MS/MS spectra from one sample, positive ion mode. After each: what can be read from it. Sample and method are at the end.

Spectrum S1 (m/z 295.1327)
(103.054,8) = C8H7+ | (105.070,5) = C8H9+ | (107.049,5) = C7H7O+ | (121.065,10) = C8H9O+ | (131.049,21) = C9H7O+ | (133.065,54) = C9H9O+ | (135.081,21) = C9H11O+ | (137.060,9) = C8H9O2+ | (139.050,5) | (145.065,16) = C10H9O+ | (147.081,6) = C10H11O+ | (149.060,5) = C9H9O2+ | (151.076,18) = C9H11O2+ | (163.076,100) = C10H11O2+ | (164.079,4) | (209.117,7) | (235.112,5) = C17H15O+ loss of C2H4O2 | (263.107,9) = C18H15O2+ loss of CH4O
ID: Composition C19H19O3+; not identified further. It comes off at 3.1 min.

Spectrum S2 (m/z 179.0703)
(55.018,26) = C3H3O+ | (91.054,14) = C7H7+ benzyl/tropylium | (95.049,4) = C6H7O+ loss of C4H4O2 | (105.070,18) = C8H9+ loss of C2H2O3 | (119.049,35) = C8H7O+ loss of C2H4O2 | (119.086,3) | (123.044,4) = C7H7O2+ (*c1ccc(O)c(OC)c1) | (133.065,23) = C9H9O+ loss of CH2O2 | (133.101,6) | (136.052,3) | (137.060,3) = C8H9O2+ loss of C2H2O | (137.096,3) | (146.036,5) | (147.044,100) = C9H7O2+ coumaroyl acylium | (148.048,5) | (161.060,60) = C10H9O2+ loss of H2O | (162.063,4) | (179.071,53) = precursor
ID: C10H10O3, seen as [M+H]+. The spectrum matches Coniferyl aldehyde, COc1cc(C=CC=O)ccc1O (MSI level 2). Stereochemistry is not determined. It comes off at 3.1 min.

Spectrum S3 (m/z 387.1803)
(107.049,13) = C7H7O+ | (131.049,23) = C9H7O+ | (133.065,15) = C9H9O+ | (137.060,10) = C8H9O2+ | (151.076,19) = C9H11O2+ | (161.060,31) = C10H9O2+ | (163.076,72) = C10H11O2+ | (167.071,100) = C9H11O3+ | (173.060,9) = C11H9O2+ | (177.091,10) = C11H13O2+ | (179.071,12) = C10H11O3+ | (181.086,28) = C10H13O3+ | (187.076,12) = C12H11O2+ | (192.040,11) | (193.086,89) = C11H13O3+ | (323.128,15) = C20H19O4+ loss of C2H8O2 | (355.155,29) = C21H23O5+ loss of CH4O | (387.182,12) = precursor
ID: Composition C22H27O6+; not identified further. It comes off at 3.1 min.
Candidates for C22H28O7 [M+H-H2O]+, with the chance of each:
  12% COCC=Cc1ccc(OC(CO)Cc2cc(OC)c(O)c(OC)c2)c(OC)c1 (in silico)
  8% COCC=Cc1ccc(OC(COC)C(O)c2ccc(O)c(OC)c2)c(OC)c1
  80% none of these

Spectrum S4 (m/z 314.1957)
(67.055,14) = C5H7+ | (81.070,13) = C6H9+ | (95.086,100) = C7H11+ | (113.096,19) = C7H13O+ | (121.028,24) = C7H5O2+ | (123.044,11) = C7H7O2+ | (123.081,13) = C8H11O+ | (133.065,13) = C9H9O+ | (139.003,16) | (151.039,49) = C8H7O3+ | (157.014,14) = C6H5O5+ | (159.081,14) = C11H11O+ | (163.039,13) = C9H7O3+ | (269.081,13) | (269.138,14) = C14H21O5+ loss of C2H7N | (283.096,15) | (295.097,13) | (314.196,20) = precursor
ID: Likely formula C16H24O5 ([M+NH4]+, ion C16H28NO5+). It comes off at 3.2 min.

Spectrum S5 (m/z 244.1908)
(55.055,6) = C4H7+ | (67.055,5) = C5H7+ | (69.034,6) = C4H5O+ | (69.070,7) = C5H9+ | (81.070,6) = C6H9+ | (83.086,7) = C6H11+ | (86.097,7) = C5H12N+ | (95.086,5) = C7H11+ | (97.101,19) = C7H13+ | (107.049,14) = C7H7O+ | (107.086,8) = C8H11+ | (125.096,23) = C8H13O+ | (130.123,14) = C7H16NO+ | (139.112,11) = C9H15O+ | (157.102,6) | (189.113,17) | (198.186,100) = C12H24NO+ loss of CH2O2 | (244.193,10) = precursor
ID: Likely formula C13H25NO3 ([M+H]+, ion C13H26NO3+). It comes off at 3.2 min.

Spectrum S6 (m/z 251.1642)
(81.070,40) = C6H9+ | (85.065,39) = C5H9O+ | (87.044,49) = C4H7O2+ | (93.070,59) = C7H9+ | (99.044,50) = C5H7O2+ | (109.065,41) = C7H9O+ | (111.081,40) = C7H11O+ | (123.081,53) = C8H11O+ | (125.060,91) = C7H9O2+ | (125.096,61) = C8H13O+ | (145.101,37) = C11H13+ | (164.144,74) | (166.123,44) | (175.112,49) = C12H15O+ loss of C3H8O2 | (205.122,39) = C13H17O2+ loss of C2H6O | (233.118,64) | (233.154,57) = C15H21O2+ loss of H2O | (251.164,100) = precursor
ID: Composition C15H23O3+; not identified further. It comes off at 3.2 min.

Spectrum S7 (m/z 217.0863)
(81.070,4) = C6H9+ | (105.070,4) = C8H9+ | (107.086,5) | (119.086,5) = C9H11+ loss of C4H2O3 | (131.086,6) = C10H11+ loss of C3H2O3 | (143.086,7) = C11H11+ loss of C2H2O3 | (156.057,37) = C11H8O+• | (157.102,13) | (159.081,4) = C11H11O+ loss of C2H2O2 | (159.117,7) | (161.097,4) = C11H13O+ loss of C2O2 | (171.117,11) | (175.112,6) | (184.053,8) = C12H8O2+• | (189.128,5) | (199.112,7) | (202.063,18) = C12H10O3+• | (217.087,100) = precursor
ID: Composition C13H13O3+; not identified further. It comes off at 3.2 min.

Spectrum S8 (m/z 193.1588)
(83.049,20) = C5H7O+ | (95.086,26) = C7H11+ loss of C6H10O | (105.070,45) = C8H9+ loss of C5H12O | (107.086,34) = C8H11+ loss of C5H10O | (109.065,20) = C7H9O+ loss of C6H12 | (109.101,42) = C8H13+ loss of C5H8O | (119.086,33) = C9H11+ loss of C4H10O | (123.081,30) = C8H11O+ loss of C5H10 | (133.065,34) | (133.101,51) = C10H13+ loss of C3H8O | (135.044,26) | (135.117,37) = C10H15+ loss of C3H6O | (137.096,25) = C9H13O+ loss of C4H8 | (147.117,25) = C11H15+ loss of C2H6O | (151.112,21) = C10H15O+ loss of C3H6 | (161.060,32) | (175.149,33) = C13H19+ loss of H2O | (193.159,100) = precursor
ID: Composition C13H21O+; not identified further. It comes off at 3.2 min.

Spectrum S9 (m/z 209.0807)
(69.034,30) = C4H5O+ | (93.034,18) = C6H5O+ | (93.070,22) = C7H9+ | (95.086,18) = C7H11+ | (97.065,49) = C6H9O+ | (106.042,22) = C7H6O+• | (107.086,23) = C8H11+ | (121.065,44) = C8H9O+ loss of C3H4O3 | (121.101,29) = C9H13+ loss of C2O4 | (123.081,31) = C8H11O+ loss of C3H2O3 | (125.060,100) = C7H9O2+ loss of C4H4O2 | (149.060,54) = C9H9O2+ loss of C2H4O2 | (149.096,58) | (151.112,32) | (163.112,26) | (177.055,31) = C10H9O3+ loss of CH4O | (191.107,19) | (209.081,22) = precursor
ID: Composition C11H13O4+; not identified further. It comes off at 3.3 min.

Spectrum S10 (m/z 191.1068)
(91.054,9) = C7H7+ | (95.049,9) = C6H7O+ loss of C6H8O | (105.070,22) = C8H9+ loss of C4H6O2 | (107.049,13) = C7H7O+ loss of C5H8O | (107.086,9) = C8H11+ loss of C4H4O2 | (109.065,63) = C7H9O+ loss of C5H6O | (119.086,12) = C9H11+ loss of C3H4O2 | (131.049,8) = C9H7O+ loss of C3H8O | (131.086,21) = C10H11+ loss of C2H4O2 | (133.101,15) = C10H13+ loss of C2H2O2 | (145.101,82) = C11H13+ loss of CH2O2 | (147.044,21) = C9H7O2+ loss of C3H8 | (147.117,11) = C11H15+ loss of CO2 | (155.086,10) = C12H11+ loss of 2 H2O | (163.112,19) = C11H15O+ loss of CO | (173.096,40) = C12H13O+ loss of H2O | (173.133,10) | (191.107,100) = precursor
ID: Composition C12H15O2+; not identified further. It comes off at 3.3 min.

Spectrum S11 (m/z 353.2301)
(70.066,1) | (73.029,1) = C3H5O2+ | (89.060,1) | (107.049,3) = C7H7O+ | (123.081,1) = C8H11O+ | (125.097,1) = C8H13O+ | (237.110,8) = C11H18NaO4+ | (258.083,1) | (279.121,1) | (279.156,1) = C14H24NaO4+ loss of C4H10O | (289.076,1) | (295.151,1) = C14H24NaO5+ loss of C4H10 | (335.183,1) | (335.220,12) = C18H32NaO4+ loss of H2O | (336.222,1) | (353.231,100) = precursor
ID: Likely formula C18H34O5 ([M+Na]+, ion C18H34NaO5+). It comes off at 3.4 min.

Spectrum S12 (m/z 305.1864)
(67.055,2) | (93.070,1) | (95.086,8) = C7H11+ | (108.081,8) = C7H10N+ | (110.097,2) | (120.081,3) | (121.089,2) | (124.076,9) = C7H10NO+ | (138.092,17) = C8H12NO+ | (162.092,2) | (166.087,28) = C9H12NO2+ | (167.094,2) | (168.102,5) = C9H14NO2+ | (180.102,100) = C10H14NO2+ | (181.106,5) | (182.118,3) | (245.165,16) = C15H21N2O+ loss of C2H4O2 | (305.185,8) = precursor
ID: Composition C17H25N2O3+; not identified further. It comes off at 3.4 min.

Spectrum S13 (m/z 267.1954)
(71.050,14) = C4H7O+ | (85.065,30) = C5H9O+ | (93.070,12) = C7H9+ | (97.065,23) = C6H9O+ | (107.086,14) = C8H11+ | (109.065,11) = C7H9O+ | (111.081,17) = C7H11O+ | (127.112,16) = C8H15O+ | (145.102,13) = C11H13+ | (151.112,17) = C10H15O+ | (163.112,20) = C11H15O+ | (169.123,14) = C10H17O2+ loss of C6H10O | (181.123,100) = C11H17O2+ loss of C5H10O | (197.013,13) | (204.102,16) | (249.147,15) | (249.185,22) = C16H25O2+ loss of H2O | (267.197,18) = precursor
ID: Composition C16H27O3+; not identified further. It comes off at 3.4 min.

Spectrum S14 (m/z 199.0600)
(67.055,1) = C5H7+ | (95.049,23) = C6H7O+ | (105.045,1) | (121.029,1) = C7H5O2+ loss of C2H6O3 | (123.044,15) = C7H7O2+ loss of C2H4O3 | (125.023,3) = C6H5O3+ loss of C3H6O2 | (140.047,100) = C7H8O3+• | (141.050,3) | (155.070,18) = C8H11O3+ loss of CO2 | (167.034,2) = C8H7O4+ loss of CH4O | (181.050,5) = C9H9O4+ loss of H2O | (199.060,1) = precursor
ID: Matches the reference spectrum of Syringic acid. Formula C9H10O5, ion [M+H]+, structure COc1cc(C(=O)O)cc(OC)c1O. Isomers are not excluded. It comes off at 3.4 min.

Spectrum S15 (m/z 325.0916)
(69.034,6) = C4H5O+ | (71.050,2) | (81.034,43) = C5H5O+ | (85.028,2) | (95.049,2) | (97.029,3) | (99.044,6) = C5H7O2+ | (105.034,2) | (109.029,22) = C6H5O2+ | (123.044,2) | (127.039,2) | (140.047,7) | (155.070,6) = C8H11O3+ | (171.066,3) | (181.050,100) = C9H9O4+ | (182.053,5) | (199.060,4) | (325.093,29) = precursor
ID: Composition C15H17O8+; not identified further. It comes off at 3.4 min.
Candidates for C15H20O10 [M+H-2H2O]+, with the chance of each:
  28% COc1cc(C(=O)OCC2OC(O)C(O)C(O)C2O)cc(OC)c1O
  72% none of these

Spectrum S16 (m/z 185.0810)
(56.965,1) | (95.013,1) | (110.036,7) | (111.044,2) = C6H7O2+ loss of C3H6O2 | (123.044,1) = C7H7O2+ loss of C2H6O2 | (125.060,45) = C7H9O2+ loss of C2H4O2 | (126.063,1) | (127.039,1) = C6H7O3+ loss of C3H6O | (139.039,4) = C7H7O3+ loss of C2H6O | (153.055,100) = C8H9O3+ loss of CH4O | (154.063,30) = C8H10O3+• | (155.034,1) = C7H7O4+ loss of C2H6 | (155.071,2) = C8H11O3+ loss of CH2O | (169.050,5) | (170.058,7) | (185.081,29) = precursor
ID: Putatively 3,4,5-Trimethoxyphenol (C9H12O4, [M+H]+): COc1cc(O)cc(OC)c1OC A positional isomer or stereoisomer could give the same spectrum. It comes off at 3.4 min.

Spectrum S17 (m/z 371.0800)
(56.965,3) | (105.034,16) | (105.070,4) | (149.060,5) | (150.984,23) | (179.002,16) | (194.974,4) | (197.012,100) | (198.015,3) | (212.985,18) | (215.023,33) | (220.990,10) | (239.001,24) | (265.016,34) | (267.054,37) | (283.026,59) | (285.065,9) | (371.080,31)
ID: Unknown. It comes off at 3.4 min.

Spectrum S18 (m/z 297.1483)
(81.070,17) = C6H9+ | (99.081,62) = C6H11O+ | (195.081,8) = C14H11O+ | (197.060,8) = C13H9O2+ | (199.076,29) = C13H11O2+ loss of C6H10O | (209.096,7) = C15H13O+ loss of C4H8O2 | (211.076,49) = C14H11O2+ loss of C5H10O | (213.091,21) = C14H13O2+ loss of C5H8O | (219.081,11) = C16H11O+ loss of C3H10O2 | (223.076,39) = C15H11O2+ loss of C4H10O | (225.091,10) = C15H13O2+ loss of C4H8O | (237.091,100) = C16H13O2+ loss of C3H8O | (238.095,8) | (250.099,7) | (251.107,10) = C17H15O2+ loss of C2H6O | (261.128,11) = C19H17O+ loss of 2 H2O | (279.138,72) = C19H19O2+ loss of H2O | (297.148,76) = precursor
ID: Composition C19H21O3+; not identified further. It comes off at 3.4 min.

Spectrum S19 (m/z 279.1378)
(81.070,4) = C6H9+ | (197.060,8) = C13H9O2+ loss of C6H10 | (199.076,7) = C13H11O2+ loss of C6H8 | (205.065,2) = C15H9O+ loss of C4H10O | (209.096,2) = C15H13O+ loss of C4H6O | (211.076,14) = C14H11O2+ loss of C5H8 | (219.081,5) = C16H11O+ loss of C3H8O | (223.076,41) = C15H11O2+ loss of C4H8 | (224.080,3) | (225.091,9) = C15H13O2+ loss of C4H6 | (233.097,6) = C17H13O+ loss of C2H6O | (233.133,4) = C18H17+ loss of CH2O2 | (237.091,30) = C16H13O2+ loss of C3H6 | (238.098,6) | (250.099,5) = C17H14O2+• | (251.107,17) = C17H15O2+ loss of C2H4 | (261.128,21) = C19H17O+ loss of H2O | (279.138,100) = precursor
ID: Composition C19H19O2+; not identified further. It comes off at 3.5 min.

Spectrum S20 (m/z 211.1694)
(71.050,38) = C4H7O+ | (81.070,13) = C6H9+ | (93.070,13) = C7H9+ | (95.086,16) = C7H11+ | (99.044,15) = C5H7O2+ | (105.034,9) | (105.070,39) = C8H9+ | (107.086,100) = C8H11+ | (109.065,11) = C7H9O+ | (109.101,10) = C8H13+ | (119.086,18) | (125.096,18) = C8H13O+ loss of C5H10O | (133.101,21) = C10H13+ loss of C3H10O2 | (135.117,26) = C10H15+ loss of C3H8O2 | (151.039,23) | (153.091,32) = C9H13O2+ loss of C4H10 | (175.148,37) = C13H19+ loss of 2 H2O | (193.159,21) = C13H21O+ loss of H2O
ID: Likely formula C13H22O2 ([M+H]+, ion C13H23O2+). It comes off at 3.5 min.
Candidates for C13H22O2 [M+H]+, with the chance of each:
  9% CC(=O)CCC=C(C)CCC(=O)C(C)C (in silico)
  7% C=C1CCC(O)C(C)(C)C1CCC(C)=O
  4% 4-(4-hydroxy-2,6,6-trimethylcyclohexen-1-yl)butan-2-one, CC(=O)CCC1=C(C)CC(O)CC1(C)C
  80% none of these

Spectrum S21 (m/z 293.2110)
(71.049,77) = C4H7O+ | (93.070,68) = C7H9+ | (99.044,75) = C5H7O2+ | (105.070,60) = C8H9+ | (107.086,71) = C8H11+ | (109.065,56) = C7H9O+ | (109.101,57) = C8H13+ | (119.086,69) = C9H11+ | (123.081,82) = C8H11O+ | (125.060,83) = C7H9O2+ | (125.096,85) = C8H13O+ | (127.112,100) = C8H15O+ | (147.117,64) = C11H15+ | (149.097,89) = C10H13O+ | (163.112,86) = C11H15O+ | (275.165,57) | (275.199,66) | (293.211,64) = precursor
ID: Composition C18H29O3+; not identified further. It comes off at 3.5 min.

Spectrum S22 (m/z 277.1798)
(67.055,10) = C5H7+ | (69.070,9) = C5H9+ | (81.070,12) = C6H9+ | (93.070,12) = C7H9+ | (97.065,14) = C6H9O+ | (105.070,11) = C8H9+ | (107.086,14) = C8H11+ | (109.101,59) = C8H13+ | (119.086,9) = C9H11+ | (125.060,100) = C7H9O2+ | (133.101,21) = C10H13+ | (137.096,28) = C9H13O+ | (139.075,9) = C8H11O2+ | (147.117,18) = C11H15+ | (149.096,9) = C10H13O+ | (159.117,9) = C12H15+ | (259.169,13) = C17H23O2+ loss of H2O | (277.180,35) = precursor
ID: Composition C17H25O3+; not identified further. It comes off at 3.5 min.

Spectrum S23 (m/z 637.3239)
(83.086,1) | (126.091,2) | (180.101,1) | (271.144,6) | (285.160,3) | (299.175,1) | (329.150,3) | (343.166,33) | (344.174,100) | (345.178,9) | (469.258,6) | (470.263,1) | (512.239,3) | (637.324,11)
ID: Unassigned. It comes off at 3.5 min.

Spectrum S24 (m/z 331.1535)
(91.054,16) = C7H7+ | (95.049,12) = C6H7O+ | (107.049,51) = C7H7O+ | (119.049,12) = C8H7O+ | (137.060,64) = C8H9O2+ | (149.060,20) = C9H9O2+ | (151.076,100) = C9H11O2+ | (161.060,11) = C10H9O2+ | (163.075,26) = C10H11O2+ | (189.091,44) = C12H13O2+ | (195.081,19) = C14H11O+ | (227.107,35) = C15H15O2+ | (253.086,15) = C16H13O3+ loss of C3H10O2 | (253.122,16) = C17H17O2+ loss of C2H6O3 | (255.102,30) = C16H15O3+ loss of C3H8O2 | (285.112,18) = C17H17O4+ loss of C2H6O | (287.128,38) = C17H19O4+ loss of C2H4O | (331.153,66) = precursor
ID: Composition C19H23O5+; not identified further. It comes off at 3.5 min.

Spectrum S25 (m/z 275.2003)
(95.086,25) = C7H11+ | (99.044,29) = C5H7O2+ | (105.070,28) = C8H9+ | (107.086,30) = C8H11+ | (109.065,20) = C7H9O+ | (109.101,31) = C8H13+ | (119.086,32) = C9H11+ | (123.080,43) = C8H11O+ | (133.101,34) = C10H13+ | (135.081,37) = C9H11O+ | (145.101,25) = C11H13+ | (147.117,41) = C11H15+ | (149.096,36) = C10H13O+ | (159.117,29) = C12H15+ | (171.117,23) = C13H15+ | (189.128,47) = C13H17O+ loss of C5H10O | (257.191,34) = C18H25O+ loss of H2O | (275.201,100) = precursor
ID: Composition C18H27O2+; not identified further. It comes off at 3.6 min.

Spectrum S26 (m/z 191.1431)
(79.055,17) = C6H7+ | (81.070,21) = C6H9+ | (93.070,16) = C7H9+ loss of C6H10O | (105.070,26) = C8H9+ loss of C5H10O | (107.049,18) = C7H7O+ loss of C6H12 | (107.086,51) = C8H11+ loss of C5H8O | (119.086,17) = C9H11+ loss of C4H8O | (121.101,21) = C9H13+ loss of C4H6O | (131.086,31) = C10H11+ loss of C3H8O | (133.101,65) = C10H13+ loss of C3H6O | (135.081,24) = C9H11O+ loss of C4H8 | (145.101,25) = C11H13+ loss of C2H6O | (147.117,15) = C11H15+ loss of C2H4O | (149.096,17) = C10H13O+ loss of C3H6 | (149.133,18) = C11H17+ loss of C2H2O | (163.076,15) | (173.133,35) = C13H17+ loss of H2O | (191.143,100) = precursor
ID: Composition C13H19O+; not identified further. It comes off at 3.6 min.

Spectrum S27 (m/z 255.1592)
(69.034,6) = C4H5O+ | (71.050,2) | (81.070,4) | (95.086,7) = C7H11+ | (107.086,2) | (109.065,2) | (123.081,13) = C8H11O+ | (133.101,2) | (141.091,32) = C8H13O2+ | (151.076,13) = C9H11O2+ | (151.112,3) | (157.086,2) | (169.086,100) = C9H13O3+ loss of C5H10O | (170.089,3) | (191.143,3) | (209.154,13) = C13H21O2+ loss of CH2O2 | (237.147,2) | (255.156,3)
ID: Composition C14H23O4+; not identified further. It comes off at 3.6 min.

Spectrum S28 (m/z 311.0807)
(68.050,2) | (70.066,5) | (92.050,14) = C6H6N+ | (108.045,33) = C6H6NO+ | (110.060,4) = C6H8NO+ | (112.087,3) | (127.112,3) | (154.061,3) = C6H8N3O2+ | (155.069,5) | (156.012,62) = C6H6NO2S+ | (156.077,88) = C6H10N3O2+ | (173.059,3) | (218.023,11) = C6H8N3O4S+ loss of C6H7N | (225.113,4) | (230.080,3) | (236.034,6) | (245.104,17) = C12H13N4O2+ loss of H2O2S | (311.081,100) = precursor
ID: Neutral formula C12H14N4O4S ([M+H]+); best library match Sulfadimethoxine, SMILES COc1cc(NS(=O)(=O)c2ccc(N)cc2)nc(OC)n1. The spectrum does not separate it from Sulfadoxine (COc1ncnc(NS(=O)(=O)c2ccc(N)cc2)c1OC). It comes off at 3.6 min.

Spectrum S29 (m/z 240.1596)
(69.034,5) = C4H5O+ | (84.045,10) = C4H6NO+ | (86.060,19) = C4H8NO+ | (87.044,19) = C4H7O2+ | (95.086,5) = C7H11+ | (98.060,7) = C5H8NO+ | (109.101,6) = C8H13+ | (119.086,4) | (125.096,3) | (137.096,7) = C9H13O+ | (141.091,3) | (154.123,70) = C9H16NO+ loss of C4H6O2 | (166.087,13) = C9H12NO2+ loss of C4H10O | (193.159,4) | (194.154,32) = C12H20NO+ loss of CH2O2 | (222.149,100) = C13H20NO2+ loss of H2O | (223.152,7) | (240.160,47) = precursor
ID: Composition C13H22NO3+; not identified further. It comes off at 3.6 min.

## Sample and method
Organism: Homo sapiens
MS platform: Q Exactive
Material: feces
Swab type: S2
Extract: 50% ethanol
Method: C18 RP-UHPLC Q Exactive positive
Data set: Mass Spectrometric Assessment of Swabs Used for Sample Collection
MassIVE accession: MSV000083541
